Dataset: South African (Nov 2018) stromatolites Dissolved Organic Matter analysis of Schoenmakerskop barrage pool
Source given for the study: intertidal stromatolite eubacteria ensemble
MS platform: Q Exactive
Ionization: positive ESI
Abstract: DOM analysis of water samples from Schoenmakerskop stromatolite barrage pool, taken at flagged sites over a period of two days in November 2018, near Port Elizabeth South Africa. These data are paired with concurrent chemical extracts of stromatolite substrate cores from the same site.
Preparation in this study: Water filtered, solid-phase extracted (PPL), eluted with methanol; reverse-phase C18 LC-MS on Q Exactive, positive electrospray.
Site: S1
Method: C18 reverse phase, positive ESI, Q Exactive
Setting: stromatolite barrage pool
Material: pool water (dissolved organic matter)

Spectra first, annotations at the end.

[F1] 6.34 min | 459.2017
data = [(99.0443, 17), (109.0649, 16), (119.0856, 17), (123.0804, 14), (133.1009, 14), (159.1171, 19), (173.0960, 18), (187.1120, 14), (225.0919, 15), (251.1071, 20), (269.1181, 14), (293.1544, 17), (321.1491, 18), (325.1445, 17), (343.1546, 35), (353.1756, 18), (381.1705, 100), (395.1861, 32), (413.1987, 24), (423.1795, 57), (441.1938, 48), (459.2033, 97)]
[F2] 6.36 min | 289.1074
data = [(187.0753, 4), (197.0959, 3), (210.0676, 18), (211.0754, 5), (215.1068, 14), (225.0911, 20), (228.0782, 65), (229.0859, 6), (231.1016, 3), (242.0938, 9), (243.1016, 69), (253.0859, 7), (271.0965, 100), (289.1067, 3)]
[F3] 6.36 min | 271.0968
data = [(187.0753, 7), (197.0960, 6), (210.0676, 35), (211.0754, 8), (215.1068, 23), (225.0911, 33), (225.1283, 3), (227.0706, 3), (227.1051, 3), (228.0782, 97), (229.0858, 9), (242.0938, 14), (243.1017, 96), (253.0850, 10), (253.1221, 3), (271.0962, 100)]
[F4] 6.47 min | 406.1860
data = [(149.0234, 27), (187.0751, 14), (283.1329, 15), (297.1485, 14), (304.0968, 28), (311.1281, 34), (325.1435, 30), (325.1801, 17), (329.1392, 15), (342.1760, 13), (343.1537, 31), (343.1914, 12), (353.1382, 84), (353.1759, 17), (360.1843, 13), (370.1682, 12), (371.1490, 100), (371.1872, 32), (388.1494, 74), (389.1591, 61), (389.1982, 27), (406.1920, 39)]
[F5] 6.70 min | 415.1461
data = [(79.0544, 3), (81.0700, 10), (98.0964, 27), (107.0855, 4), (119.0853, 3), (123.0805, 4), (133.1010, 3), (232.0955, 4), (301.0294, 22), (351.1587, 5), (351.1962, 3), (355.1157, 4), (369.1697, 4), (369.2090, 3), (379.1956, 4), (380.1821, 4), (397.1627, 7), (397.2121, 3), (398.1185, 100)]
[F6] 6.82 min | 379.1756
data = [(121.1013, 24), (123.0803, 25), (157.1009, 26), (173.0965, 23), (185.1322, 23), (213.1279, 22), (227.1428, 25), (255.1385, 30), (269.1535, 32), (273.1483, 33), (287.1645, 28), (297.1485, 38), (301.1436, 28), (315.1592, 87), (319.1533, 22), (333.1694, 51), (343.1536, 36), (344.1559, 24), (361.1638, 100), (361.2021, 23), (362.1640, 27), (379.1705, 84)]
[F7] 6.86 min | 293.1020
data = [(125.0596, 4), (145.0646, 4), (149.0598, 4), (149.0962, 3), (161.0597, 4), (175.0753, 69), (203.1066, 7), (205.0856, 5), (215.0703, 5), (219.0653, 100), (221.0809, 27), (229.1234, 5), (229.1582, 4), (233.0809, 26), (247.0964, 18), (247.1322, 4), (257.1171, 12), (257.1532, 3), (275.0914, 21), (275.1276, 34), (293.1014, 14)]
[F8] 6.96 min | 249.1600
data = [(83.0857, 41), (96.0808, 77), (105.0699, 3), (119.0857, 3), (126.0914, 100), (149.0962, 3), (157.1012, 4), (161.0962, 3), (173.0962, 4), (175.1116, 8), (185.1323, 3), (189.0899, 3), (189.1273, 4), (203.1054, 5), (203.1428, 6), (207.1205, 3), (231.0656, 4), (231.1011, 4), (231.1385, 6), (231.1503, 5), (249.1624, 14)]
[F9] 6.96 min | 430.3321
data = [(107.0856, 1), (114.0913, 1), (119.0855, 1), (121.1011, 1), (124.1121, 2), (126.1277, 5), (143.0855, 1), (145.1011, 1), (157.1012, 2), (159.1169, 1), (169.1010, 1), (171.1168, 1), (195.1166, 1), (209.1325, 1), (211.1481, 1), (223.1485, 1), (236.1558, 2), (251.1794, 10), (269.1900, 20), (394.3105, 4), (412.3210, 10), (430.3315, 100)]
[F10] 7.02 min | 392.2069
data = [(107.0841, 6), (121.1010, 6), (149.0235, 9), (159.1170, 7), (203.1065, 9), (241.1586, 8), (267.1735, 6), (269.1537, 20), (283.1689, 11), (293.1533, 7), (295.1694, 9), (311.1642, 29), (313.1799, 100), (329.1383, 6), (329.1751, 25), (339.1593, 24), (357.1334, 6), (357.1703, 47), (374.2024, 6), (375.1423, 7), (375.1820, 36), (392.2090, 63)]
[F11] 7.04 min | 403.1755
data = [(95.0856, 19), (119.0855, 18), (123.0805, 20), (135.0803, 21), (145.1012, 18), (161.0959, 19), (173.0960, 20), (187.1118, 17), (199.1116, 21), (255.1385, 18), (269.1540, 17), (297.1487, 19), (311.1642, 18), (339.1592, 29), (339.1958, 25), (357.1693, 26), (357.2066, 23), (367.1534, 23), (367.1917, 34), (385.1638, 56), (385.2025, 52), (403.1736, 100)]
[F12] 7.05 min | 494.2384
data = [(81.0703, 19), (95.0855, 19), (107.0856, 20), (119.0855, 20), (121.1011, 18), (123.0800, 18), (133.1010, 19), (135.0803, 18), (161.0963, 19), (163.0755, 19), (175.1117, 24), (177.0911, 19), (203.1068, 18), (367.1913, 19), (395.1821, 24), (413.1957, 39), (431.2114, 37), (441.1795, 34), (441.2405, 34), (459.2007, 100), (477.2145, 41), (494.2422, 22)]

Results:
F1 (459.2017): Ion formula C25H31O8+; adduct and structure open.
F2 (289.1074): Likely formula C16H16O5 ([M+H]+, ion C16H17O5+).
F3 (271.0968): Ion formula C16H15O4+; adduct and structure open. Co-elutes with F2, which gives this ion as a fragment: possibly formed in the source.
F4 (406.1860): Ion formula C21H28NO7+; adduct and structure open.
F5 (415.1461): C17H20F6N2O3, [M+H]+: flecainide or an isomer (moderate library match). O=C(NCC1CCCCN1)c1cc(OCC(F)(F)F)ccc1OCC(F)(F)F
F6 (379.1756): No annotation.
F7 (293.1020): Ion formula C15H17O6+; adduct and structure open.
F8 (249.1600): Tentative composition C14H21N2O2+.
F9 (430.3321): Ion formula C27H44NO3+; adduct and structure open. Class: Steroids and steroid derivatives.
F10 (392.2069): Likely formula C21H26O6 ([M+NH4]+, ion C21H30NO6+).
F11 (403.1755): Ion formula C22H27O7+; adduct and structure open. Another ion of the same compound would help confirm this.
F12 (494.2384): Likely formula C25H32O9 ([M+NH4]+, ion C25H36NO9+).
